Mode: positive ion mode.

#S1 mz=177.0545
177.055, 100.0 (precursor) | 85.029, 61.7 (C4H5O2+ loss of C6H4O) | 109.029, 54.2 (C6H5O2+ loss of C4H4O) | 149.060, 40.5 (C9H9O2+ loss of CO) | 81.034, 32.2 (C5H5O+ loss of C5H4O2) | 99.044, 21.6 | 93.070, 20.9 (C7H9+ loss of C3O3) | 69.034, 19.6 (C4H5O+ loss of C6H4O2) | 91.054, 19.3 (C7H7+ loss of C3H2O3) | 121.065, 18.4 (C8H9O+ loss of C2O2) | 75.044, 14.8 | 162.031, 14.0 (C9H6O3+•) | 107.085, 10.4 | 127.039, 8.5 (C6H7O3+ loss of C4H2) | 121.101, 8.3 | 95.013, 8.2 (C5H3O2+ loss of C5H6O) | 117.070, 7.9 | 103.054, 7.4 (C8H7+ loss of C2H2O3) | 107.049, 7.4 (C7H7O+ loss of C3H2O2) | 79.054, 6.8 (C6H7+ loss of C4H2O3) | 55.018, 6.5 (C3H3O+ loss of C7H6O2) | 71.050, 6.5 | 119.049, 6.4 (C8H7O+ loss of C2H2O2) | 53.039, 6.2 (C4H5+ loss of C6H4O3) | 135.926, 6.0 | 131.086, 5.4 | 95.086, 5.3 | 153.937, 5.3
-> Composition C10H9O3+; not identified further. RT 5.8 min.

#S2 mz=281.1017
133.065, 100.0 (C9H9O+ loss of C5H8O5) | 139.039, 91.1 (C7H7O3+ loss of C7H10O3) | 281.102, 44.0 (precursor) | 109.029, 35.2 (C6H5O2+ loss of C8H12O4) | 141.055, 29.1 (C7H9O3+ loss of C7H8O3) | 81.034, 23.4 (C5H5O+) | 111.044, 20.1 (C6H7O2+ loss of C8H10O4) | 95.049, 18.0 (C6H7O+ loss of C8H10O5) | 91.054, 14.1 (C7H7+ loss of C7H10O6) | 125.060, 13.9 (C7H9O2+ loss of C7H8O4) | 107.086, 13.2 (C8H11+ loss of C6H6O6) | 113.060, 13.2 (C6H9O2+ loss of C8H8O4) | 151.076, 13.0 (C9H11O2+ loss of C5H6O4) | 161.060, 12.8 (C10H9O2+ loss of C4H8O4) | 105.070, 12.3 (C8H9+ loss of C6H8O6) | 189.055, 11.8 (C11H9O3+ loss of C3H8O3) | 124.052, 11.7 (C7H8O2+•) | 207.065, 11.6 (C11H11O4+ loss of C3H6O2) | 81.070, 11.1 (C6H9+) | 249.075, 11.1 (C13H13O5+ loss of CH4O) | 203.071, 11.0 (C12H11O3+ loss of C2H6O3) | 147.044, 10.9 (C9H7O2+ loss of C5H10O4) | 137.060, 10.7 (C8H9O2+ loss of C6H8O4) | 85.029, 10.4 (C4H5O2+ loss of C10H12O4) | 57.071, 9.9 (C4H9+) | 85.065, 9.5 (C5H9O+ loss of C9H8O5) | 99.044, 9.3 (C5H7O2+ loss of C9H10O4) | 95.086, 9.3 (C7H11+ loss of C7H6O6)
-> Ion formula probably C14H17O6+. RT 5.8 min.

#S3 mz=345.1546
155.070, 100.0 (C8H11O3+ loss of C8H14O5) | 99.044, 89.0 (C5H7O2+) | 141.055, 56.6 (C7H9O3+) | 95.049, 49.9 (C6H7O+) | 125.060, 35.6 (C7H9O2+) | 71.049, 34.3 (C4H7O+) | 113.060, 32.0 (C6H9O2+) | 81.034, 30.3 (C5H5O+) | 139.039, 28.4 (C7H7O3+) | 111.044, 27.9 (C6H7O2+) | 127.076, 27.1 (C7H11O2+) | 109.029, 23.7 (C6H5O2+) | 345.154, 23.3 (precursor) | 97.065, 23.1 (C6H9O+) | 75.044, 20.7 (C3H7O2+) | 101.060, 18.4 (C5H9O2+) | 85.029, 17.1 (C4H5O2+) | 97.028, 15.6 (C5H5O2+) | 59.050, 12.5 (C3H7O+) | 93.034, 11.1 (C6H5O+) | 67.055, 10.3 (C5H7+) | 173.081, 9.4 (C8H13O4+ loss of C8H12O4) | 87.044, 8.3 (C4H7O2+) | 123.044, 4.6 (C7H7O2+) | 89.060, 4.4 (C4H9O2+) | 131.071, 4.2 (C6H11O3+) | 129.054, 4.0 (C6H9O3+) | 85.065, 4.0
-> Composition C16H25O8+; not identified further. RT 5.8 min.

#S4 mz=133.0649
133.065, 100.0 (precursor) | 105.070, 60.2 (C8H9+ loss of CO) | 79.054, 21.3 (C6H7+ loss of C3H2O) | 123.081, 16.8 | 103.054, 6.9 (C8H7+ loss of CH2O) | 92.900, 2.7 | 106.073, 2.6 | 53.039, 2.3 | 91.054, 2.3 | 89.002, 2.0 | 72.937, 1.7 | 81.070, 1.4 | 55.055, 1.1 | 109.065, 1.0 | 65.039, 1.0 | 90.948, 0.9 | 69.034, 0.9 | 83.049, 0.9
-> Composition C9H9O+; not identified further. Class: Benzene and substituted derivatives. RT 5.9 min.

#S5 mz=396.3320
89.060, 100.0 (C4H9O2+) | 71.086, 78.7 (C5H11+) | 85.101, 62.0 (C6H13+) | 133.086, 61.7 (C6H13O3+) | 239.149, 38.8 (C10H23O6+ loss of C10H23N) | 119.086, 35.6 (C9H11+) | 379.306, 32.4 (C20H43O6+ loss of NH3) | 155.071, 29.4 (C8H11O3+) | 57.070, 23.2 (C4H9+) | 99.044, 15.8 (C5H7O2+) | 177.112, 15.1 (C8H17O4+) | 156.074, 14.8 | 87.044, 14.5 (C4H7O2+) | 133.065, 14.4 (C9H9O+) | 95.049, 8.0 (C6H7O+) | 83.086, 6.9 (C6H11+) | 85.029, 6.7 (C4H5O2+) | 59.050, 6.2 (C3H7O+) | 151.098, 5.6 | 109.029, 4.9 (C6H5O2+) | 141.055, 4.3 (C7H9O3+) | 111.044, 4.1 (C6H7O2+) | 380.309, 4.0 | 78.088, 2.8 | 57.953, 2.8 | 65.077, 2.6
-> C20H46NO6+; most likely C20H42O6 as [M+NH4]+. No structure assigned. RT 5.9 min.
Candidates for C20H42O6 [M+NH4]+, with the chance of each: 2-[2-[2-[2-(2-decoxyethoxy)ethoxy]ethoxy]ethoxy]ethanol, CCCCCCCCCCOCCOCCOCCOCCOCCO: 52%; CCCCC(C)CCCCOCCOCCOCCOCCOCCO: 6%; CCCCCCC(C)CCOCCOCCOCCOCCOCCO: 5%; CC(C)CCCCCCCOCCOCCOCCOCCOCCO: 4%; CCCCCC(C)CCCOCCOCCOCCOCCOCCO: 4%; none of these: 29%

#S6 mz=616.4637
89.060, 100.0 (C4H9O2+) | 133.086, 50.1 (C6H13O3+) | 71.086, 40.4 (C5H11+) | 85.101, 38.9 (C6H13+) | 155.070, 29.0 | 57.070, 17.2 (C4H9+) | 83.086, 15.2 (C6H11+) | 177.112, 14.0 (C8H17O4+) | 87.044, 11.1 (C4H7O2+) | 99.044, 8.9 | 117.091, 7.2 (C6H13O2+) | 73.065, 7.2 (C4H9O+) | 125.060, 5.7 | 111.044, 3.4 | 173.081, 3.2 | 156.074, 2.8 | 95.049, 2.8 | 273.241, 2.7 | 131.070, 2.7 (C6H11O3+) | 141.055, 2.4 | 199.096, 2.1 | 205.108, 2.0 | 185.190, 1.8 (C12H25O+) | 591.708, 1.8 | 344.289, 1.7 | 81.034, 1.7 | 109.029, 1.7 | 460.874, 1.6
-> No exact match. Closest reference: Polidocanol, CCCCCCCCCCCCOCCOCCOCCOCCOCCOCCOCCOCCOCCO ([M+NH4]+ 600.4681), shifted by +15.9949 (+O). Likely C30H62O11, observed as [M+NH4]+. Treat the relationship as a lead only. RT 5.9 min.

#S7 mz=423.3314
89.060, 100.0 (C4H9O2+) | 85.101, 57.1 (C6H13+) | 133.086, 48.8 (C6H13O3+) | 71.086, 47.4 (C5H11+) | 57.070, 30.2 (C4H9+) | 177.112, 11.7 (C8H17O4+) | 83.086, 10.9 (C6H11+) | 283.176, 6.2 (C12H27O7+ loss of C10H20) | 59.050, 4.2 (C3H7O+) | 87.044, 3.6 | 69.070, 2.4 | 73.065, 2.2 | 117.091, 2.0 | 239.149, 1.6 | 99.117, 1.4 | 107.070, 1.4 | 423.327, 1.3 | 282.843, 1.2 | 86.105, 1.1 | 72.089, 1.0
-> Composition C22H47O7+; not identified further. Class: Organooxygen compounds. RT 6.0 min.

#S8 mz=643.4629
89.060, 100.0 (C4H9O2+) | 133.086, 41.3 (C6H13O3+) | 85.101, 39.2 (C6H13+) | 71.086, 35.4 (C5H11+) | 57.070, 26.9 (C4H9+) | 73.065, 9.3 (C4H9O+) | 117.091, 8.8 (C6H13O2+) | 177.113, 8.4 (C8H17O4+) | 87.044, 6.7 (C4H7O2+) | 83.086, 6.1 (C6H11+) | 155.071, 4.9 (C8H11O3+) | 99.117, 2.6 | 131.070, 1.7 | 211.942, 1.5 | 107.071, 1.4 | 141.164, 1.4 | 227.092, 1.4 | 169.028, 1.3 | 111.044, 1.3 | 266.960, 1.2 | 349.774, 1.2 | 299.125, 1.2
-> Composition C32H67O12+; not identified further. Class: Organooxygen compounds. RT 6.1 min.

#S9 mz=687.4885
89.060, 100.0 (C4H9O2+) | 133.086, 61.1 (C6H13O3+) | 71.086, 43.2 (C5H11+) | 85.101, 42.1 (C6H13+) | 57.070, 24.4 (C4H9+) | 87.044, 14.0 (C4H7O2+) | 117.091, 12.9 (C6H13O2+) | 73.065, 12.4 (C4H9O+) | 177.112, 10.2 (C8H17O4+) | 83.085, 4.4 (C6H11+) | 155.071, 3.9 | 407.773, 3.2 | 57.073, 3.1 | 131.071, 3.0 | 99.116, 2.9 | 400.203, 2.9 | 246.737, 2.8 | 62.923, 2.3
-> C34H71O13+; most likely C34H70O13 as [M+H]+. No structure assigned. Class: Organooxygen compounds. RT 6.1 min.
Candidates for C34H70O13 [M+H]+, with the chance of each: CCCCCCCCCCOCCOCCOCCOCCOCCOCCOCCOCCOCCOCCOCCOCCO: 48%; none of these: 52%

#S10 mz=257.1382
141.055, 100.0 (C7H9O3+ loss of C6H12O2) | 59.050, 58.1 (C3H7O+ loss of C10H14O4) | 257.138, 45.9 (precursor) | 185.081, 29.9 (C9H13O4+ loss of C4H8O) | 109.028, 27.7 (C6H5O2+ loss of C7H16O3) | 81.034, 25.0 (C5H5O+ loss of C8H16O4) | 139.039, 24.5 (C7H7O3+ loss of C6H14O2) | 73.065, 23.4 (C4H9O+ loss of C9H12O4) | 167.070, 11.4 (C9H11O3+ loss of C4H10O2) | 125.060, 10.1 (C7H9O2+ loss of C6H12O3) | 111.044, 9.4 (C6H7O2+ loss of C7H14O3) | 97.065, 9.0 (C6H9O+ loss of C7H12O4) | 127.039, 8.8 (C6H7O3+ loss of C7H14O2) | 139.076, 4.6 (C8H11O2+ loss of C5H10O3) | 125.024, 4.3 (C6H5O3+ loss of C7H16O2) | 87.044, 4.1 (C4H7O2+ loss of C9H14O3) | 57.034, 3.9 | 99.044, 3.5 | 67.055, 3.4 | 113.060, 2.9 | 124.053, 2.6 | 83.049, 2.5 | 142.058, 2.4 | 58.065, 2.3 | 95.050, 2.2 | 234.858, 2.1 | 157.087, 2.0 | 97.028, 2.0
-> Best formula C13H20O5 as [M+H]+; not identified further. RT 6.2 min.

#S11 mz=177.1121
89.060, 100.0 (C4H9O2+ loss of C4H8O2) | 149.060, 70.9 | 85.028, 66.6 (C4H5O2+ loss of C4H12O2) | 177.114, 60.3 (precursor) | 81.034, 58.6 (C5H5O+ loss of C3H12O3) | 121.101, 42.2 | 109.028, 26.6 | 119.049, 26.0 | 121.065, 24.5 | 93.070, 23.9 (C7H9+ loss of CH8O4) | 91.054, 21.2 (C7H7+ loss of CH10O4) | 153.937, 21.2 | 97.028, 20.7 (C5H5O2+ loss of C3H12O2) | 103.054, 16.9 | 131.049, 15.4 | 59.050, 15.3 (C3H7O+ loss of C5H10O3) | 69.034, 14.5 (C4H5O+ loss of C4H12O3) | 172.953, 13.7 | 94.900, 13.2 | 55.018, 13.2 (C3H3O+ loss of C5H14O3) | 83.049, 12.9 (C5H7O+ loss of C3H10O3) | 70.942, 12.6 | 107.049, 12.5 (C7H7O+ loss of CH10O3) | 117.070, 12.1 | 85.033, 12.1 | 159.044, 11.7 | 136.086, 11.5 | 115.868, 10.7
-> Composition C8H17O4+; not identified further. RT 6.2 min.

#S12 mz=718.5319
89.060, 100.0 (C4H9O2+) | 133.086, 65.9 (C6H13O3+) | 85.101, 42.6 (C6H13+) | 57.070, 35.2 (C4H9+) | 71.086, 24.0 (C5H11+) | 87.044, 15.4 (C4H7O2+) | 177.113, 12.2 (C8H17O4+) | 73.065, 10.5 (C4H9O+) | 97.101, 9.9 (C7H13+) | 155.070, 6.6 (C8H11O3+) | 117.091, 5.5 (C6H13O2+) | 83.086, 5.1 (C6H11+) | 99.117, 4.0 (C7H15+) | 289.971, 3.7 | 125.059, 3.5 | 528.569, 3.3 | 571.515, 3.3 | 642.754, 3.2 | 99.044, 3.1 | 111.843, 2.9 | 414.860, 2.8 | 76.954, 2.3
-> C35H76NO13+; most likely C35H72O13 as [M+NH4]+. No structure assigned. RT 6.3 min.
Candidates for C35H72O13 [M+NH4]+, with the chance of each: CCCCCCCCCCCOCCOCCOCCOCCOCCOCCOCCOCCOCCOCCOCCOCCO: 48%; none of these: 52%

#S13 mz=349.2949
89.060, 100.0 | 57.070, 62.6 (C4H9+) | 85.101, 53.2 (C6H13+) | 71.086, 45.5 (C5H11+) | 133.086, 43.0 | 195.123, 32.1 (C8H19O5+ loss of C11H22) | 177.112, 8.8 | 349.295, 8.6 (precursor) | 97.101, 8.3 (C7H13+) | 107.071, 7.0 (C4H11O3+) | 99.117, 5.4 (C7H15+) | 151.096, 5.2 (C6H15O4+ loss of C13H26O) | 83.086, 4.5 (C6H11+) | 87.044, 2.4 | 73.065, 2.3 | 55.055, 2.3 | 81.034, 1.4 | 59.050, 1.3 | 86.105, 1.0
-> Composition C19H41O5+; not identified further. Class: Organooxygen compounds. RT 6.3 min.

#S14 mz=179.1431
179.143, 100.0 (precursor) | 81.070, 76.9 (C6H9+ loss of C6H10O) | 67.055, 54.4 (C5H7+ loss of C7H12O) | 95.086, 53.8 (C7H11+ loss of C5H8O) | 156.970, 52.6 | 91.054, 43.8 (C7H7+ loss of C5H12O) | 79.055, 41.3 (C6H7+ loss of C6H12O) | 93.070, 36.8 (C7H9+ loss of C5H10O) | 155.975, 34.9 | 119.049, 28.7 | 83.049, 27.6 (C5H7O+ loss of C7H12) | 161.133, 27.0 (C12H17+ loss of H2O) | 105.070, 26.2 (C8H9+ loss of C4H10O) | 56.965, 24.8 | 133.101, 23.1 (C10H13+ loss of C2H6O) | 119.086, 23.0 (C9H11+ loss of C3H8O) | 97.065, 18.8 (C6H9O+ loss of C6H10) | 113.964, 17.0 | 138.959, 16.3 | 72.938, 15.1 | 83.086, 14.4 (C6H11+ loss of C6H8O) | 81.034, 13.9 (C5H5O+ loss of C7H14) | 97.992, 13.3 | 147.044, 13.2 | 109.101, 13.0 (C8H13+ loss of C4H6O) | 116.002, 13.0 | 55.055, 7.5 (C4H7+ loss of C8H12O) | 69.070, 7.2 (C5H9+ loss of C7H10O)
-> Composition C12H19O+; not identified further. RT 6.5 min.

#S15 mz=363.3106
89.060, 100.0 | 57.070, 34.8 (C4H9+) | 133.086, 31.3 | 71.086, 30.1 (C5H11+) | 85.101, 17.6 (C6H13+) | 195.123, 12.0 (C8H19O5+ loss of C12H24) | 107.070, 8.6 (C4H11O3+) | 177.113, 5.5 | 151.097, 2.5 (C6H15O4+) | 73.065, 2.4 (C4H9O+) | 87.044, 2.4 (C4H7O2+) | 155.070, 2.3 | 99.044, 2.1 | 69.070, 2.1 (C5H9+) | 363.311, 2.0 (precursor) | 97.102, 1.9 (C7H13+) | 81.034, 1.8 | 125.060, 1.5 | 95.049, 1.4 | 73.029, 1.4 | 83.086, 1.3 (C6H11+) | 116.125, 1.2 | 345.052, 1.2 | 294.349, 1.2
-> C20H42O5, seen as [M+H]+. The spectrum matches 3,6,9,12-Tetraoxatetracosan-1-ol, CCCCCCCCCCCCOCCOCCOCCOCCO (MSI level 2). The spectrum does not place double bonds or branches. RT 6.5 min.

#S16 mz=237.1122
181.050, 100.0 (C9H9O4+ loss of C4H8) | 237.113, 89.6 (precursor) | 209.117, 88.7 (C12H17O3+ loss of CO) | 57.070, 56.2 (C4H9+ loss of C9H8O4) | 111.044, 55.7 (C6H7O2+ loss of C7H10O2) | 153.055, 55.6 (C8H9O3+ loss of C5H8O) | 191.107, 34.4 (C12H15O2+ loss of CH2O2) | 195.101, 23.8 (C11H15O3+ loss of C2H2O) | 219.101, 17.1 (C13H15O3+ loss of H2O) | 111.080, 15.9 (C7H11O+ loss of C6H6O3) | 125.060, 15.6 (C7H9O2+ loss of C6H8O2) | 163.039, 15.6 (C9H7O3+ loss of C4H10O) | 135.045, 15.3 (C8H7O2+ loss of C5H10O2) | 125.023, 14.4 (C6H5O3+ loss of C7H12O) | 129.055, 9.1 (C6H9O3+ loss of C7H8O) | 181.122, 8.8 (C11H17O2+ loss of C2O2) | 83.086, 4.8 (C6H11+ loss of C7H6O4) | 83.049, 4.7 (C5H7O+ loss of C8H10O3) | 149.096, 4.4 (C10H13O+ loss of C3H4O3) | 163.112, 3.7 | 155.034, 3.7 | 210.121, 3.5 | 97.065, 3.5 | 139.039, 3.5 | 97.028, 3.4 | 55.018, 3.3 | 177.091, 3.2 | 182.053, 3.1
-> Composition C13H17O4+; not identified further. RT 6.5 min.

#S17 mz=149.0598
149.061, 100.0 (precursor) | 121.065, 56.3 (C8H9O+ loss of CO) | 121.028, 45.1 (C7H5O2+ loss of C2H4) | 93.070, 34.9 (C7H9+ loss of C2O2) | 105.034, 24.6 (C7H5O+ loss of C2H4O) | 91.054, 15.7 (C7H7+ loss of C2H2O2) | 107.086, 15.0 | 79.054, 10.4 (C6H7+ loss of C3H2O2) | 107.061, 10.2 | 81.070, 9.5 | 65.039, 9.3 (C5H5+ loss of C4H4O2) | 103.054, 9.2 (C8H7+ loss of CH2O2) | 90.903, 8.5 | 121.102, 8.4 | 81.034, 7.5 (C5H5O+ loss of C4H4O) | 132.055, 7.3 | 53.039, 6.2 (C4H5+ loss of C5H4O2) | 53.936, 4.9
-> Composition C9H9O2+; not identified further. Possibly formed in the source. RT 6.6 min.

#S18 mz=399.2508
199.073, 100.0 (C6H16O5P+) | 57.070, 81.9 (C4H9+) | 101.096, 51.7 (C6H13O+) | 83.086, 36.6 (C6H11+) | 299.162, 33.9 (C12H28O6P+ loss of C6H12O) | 55.055, 32.0 (C4H7+) | 143.011, 18.7 (C2H8O5P+) | 98.984, 17.6 (H4O4P+) | 59.050, 9.3 (C3H7O+) | 125.000, 7.0 (C2H6O4P+) | 399.249, 4.1 (precursor) | 243.100, 3.0 | 200.077, 2.8 | 58.074, 2.0 | 225.089, 1.9 | 300.165, 1.7 | 84.089, 1.4
-> [M+H]+ of C18H39O7P: Tri(butoxyethyl)phosphate, CCCCOCCOP(=O)(OCCOCCCC)OCCOCCCC. Class: Organic phosphoric acids and derivatives. RT 6.6 min.
Candidates for C18H39O7P [M+H]+, with the chance of each: Tri(butoxyethyl)phosphate, CCCCOCCOP(=O)(OCCOCCCC)OCCOCCCC: 97%; none of these: 3%

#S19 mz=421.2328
421.233, 100.0 (precursor) | 146.982, 44.6 (C2H5NaO4P+) | 321.144, 28.5 (C12H27NaO6P+ loss of C6H12O) | 221.055, 13.5 (C6H15NaO5P+) | 203.044, 6.2 (C6H13NaO4P+) | 141.088, 1.3 | 147.060, 1.2 | 335.008, 1.1 | 66.935, 0.9 | 55.059, 0.9
-> C18H39NaO7P+; most likely C18H39O7P as [M+Na]+. No structure assigned. RT 6.6 min.
Candidates for C18H39O7P [M+Na]+, with the chance of each: Tri(butoxyethyl)phosphate, CCCCOCCOP(=O)(OCCOCCCC)OCCOCCCC: 17%; none of these: 83%

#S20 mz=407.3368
89.060, 100.0 | 133.086, 34.3 | 71.086, 27.8 (C5H11+) | 57.070, 26.6 (C4H9+) | 85.101, 18.8 (C6H13+) | 177.113, 4.3 | 109.029, 3.2 | 184.870, 3.0 | 99.045, 3.0 | 107.071, 3.0 | 187.023, 2.8 | 73.065, 2.8 (C4H9O+) | 97.102, 2.7 (C7H13+) | 61.079, 2.4
-> [M+H]+ of C22H46O6. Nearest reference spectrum Laureth-5, CCCCCCCCCCCCOCCOCCOCCOCCOCCO; the fit is partial, so an isomer is as likely. Chain isomers are possible. RT 6.6 min.

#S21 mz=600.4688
89.060, 100.0 (C4H9O2+) | 133.086, 43.5 (C6H13O3+) | 71.086, 23.7 (C5H11+) | 57.070, 23.1 (C4H9+) | 85.101, 14.4 (C6H13+) | 177.112, 13.1 (C8H17O4+) | 87.044, 8.3 (C4H7O2+) | 117.091, 7.3 (C6H13O2+) | 73.065, 5.6 (C4H9O+) | 257.248, 5.1 (C16H33O2+) | 111.117, 2.4 (C8H15+) | 97.101, 2.3 (C7H13+) | 99.117, 2.2 (C7H15+) | 301.274, 1.9 (C18H37O3+) | 113.132, 1.9 (C8H17+) | 131.070, 1.6 (C6H11O3+) | 155.070, 1.5 | 69.070, 1.5 (C5H9+) | 221.139, 1.3 (C10H21O5+) | 283.176, 1.3 | 73.029, 1.2 | 130.086, 1.1 | 134.090, 1.0
-> Level 2: Polidocanol | C30H62O10 | [M+NH4]+ | CCCCCCCCCCCCOCCOCCOCCOCCOCCOCCOCCOCCOCCO Chain isomers are possible. RT 6.7 min.

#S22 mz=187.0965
127.076, 100.0 (C7H11O2+ loss of C2H4O2) | 111.044, 58.5 (C6H7O2+ loss of C3H8O2) | 95.049, 48.9 (C6H7O+ loss of C3H8O3) | 88.022, 33.6 | 112.052, 26.3 | 155.070, 19.4 (C8H11O3+ loss of CH4O) | 187.097, 14.5 (precursor) | 75.044, 14.0 (C3H7O2+ loss of C6H8O2) | 101.060, 11.6 (C5H9O2+ loss of C4H6O2) | 97.065, 11.5 (C6H9O+ loss of C3H6O3) | 83.086, 6.1 (C6H11+ loss of C3H4O4) | 81.034, 5.3 (C5H5O+ loss of C4H10O3) | 67.055, 5.1 (C5H7+ loss of C4H8O4) | 96.052, 3.6 | 129.055, 3.6 | 125.060, 3.4 | 123.045, 3.2 | 71.050, 3.2 | 53.039, 2.7
-> Composition C9H15O4+; not identified further. RT 6.7 min.

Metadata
Organism or sample type: Homo sapiens
Instrument: Q Exactive
Time: waking
Material: saliva
Extract: 80% methanol
Dataset: SEED - Saliva Dataset
